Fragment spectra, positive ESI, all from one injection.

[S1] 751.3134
167.036 (2), 334.878 (3), 347.086 (3), 389.105 (11), 433.097 (11, C17H21O13+), 466.390 (3), 503.258 (3, C26H40NaO8+), 665.312 (3, C32H50NaO13+ (loss of C3H2O3)), 707.325 (33, C34H52NaO14+ (loss of CO2)), 751.313 (100, C35H52NaO16+ precursor)
Best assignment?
Ion C35H52NaO16+, likely [M+Na]+ of C35H52O16; structure open. Elutes at 5.8 min.
Structure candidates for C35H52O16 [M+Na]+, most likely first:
C=C1CCC2C(C)(COC3OC(COC(=O)CC(=O)O)C(O)C(OC4OC(CO)C(O)C(O)C4O)C3O)CCCC2(C)C1CCC1=CCOC1=O (in silico) (0.09)
C=C1CCC2C(C)(COC3OC(COC(=O)CC(=O)O)C(O)C(O)C3OC3OC(CO)C(O)C(O)C3O)CCCC2(C)C1CCC1=CCOC1=O (in silico) (0.04)
none of these (0.87)

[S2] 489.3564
133.101 (15, C10H13+), 135.117 (15, C10H15+), 149.132 (16, C11H17+), 159.117 (17, C12H15+), 163.148 (20, C12H19+), 177.127 (17, C12H17O+), 181.158 (14, C12H21O+), 187.148 (14, C14H19+), 195.138 (17, C12H19O2+), 205.158 (19, C14H21O+), 273.221 (15, C19H29O+), 283.205 (18, C20H27O+), 319.225 (17, C20H31O3+ (loss of C10H18O2)), 333.241 (16, C21H33O3+ (loss of C9H16O2)), 407.330 (52, C29H43O+ (loss of CH6O4)), 425.341 (67, C29H45O2+ (loss of CH2O2 + H2O)), 427.319 (20, C28H43O3+ (loss of C2H6O2)), 435.325 (25, C30H43O2+ (loss of 3 H2O)), 443.351 (36, C29H47O3+ (loss of CH2O2)), 453.335 (100, C30H45O3+ (loss of 2 H2O)), 471.346 (42, C30H47O4+ (loss of H2O)), 489.357 (55, C30H49O5+ precursor)
What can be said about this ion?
Ion formula C30H49O5+; adduct and structure open. Likely class: Prenol lipids. Elutes at 5.8 min.

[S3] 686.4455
85.029 (10, C4H5O2+), 163.148 (12, C12H19+), 189.163 (14, C14H21+), 191.179 (13, C14H23+), 201.164 (23, C15H21+), 203.179 (23, C15H23+), 205.158 (49, C14H21O+), 207.174 (12, C14H23O+), 221.190 (13, C15H25O+), 223.169 (24, C14H23O2+), 407.329 (25), 409.347 (35), 425.341 (35), 427.363 (22), 435.325 (12), 443.353 (38, C29H47O3+), 445.367 (10, C29H49O3+), 453.336 (67), 461.360 (15, C29H49O4+), 471.345 (54), 489.356 (100, C30H49O5+ (loss of C6H15NO6)), 605.406 (11, C35H57O8+ (loss of CH7NO3))
Identity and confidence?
Ion formula C36H64NO11+; adduct and structure open. Elutes at 5.8 min.

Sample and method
Sample origin: Thymus praecox
Mass spectrometer: Orbitrap Fusion
Setting: botanical garden, adult live plants
Material: stem
Study: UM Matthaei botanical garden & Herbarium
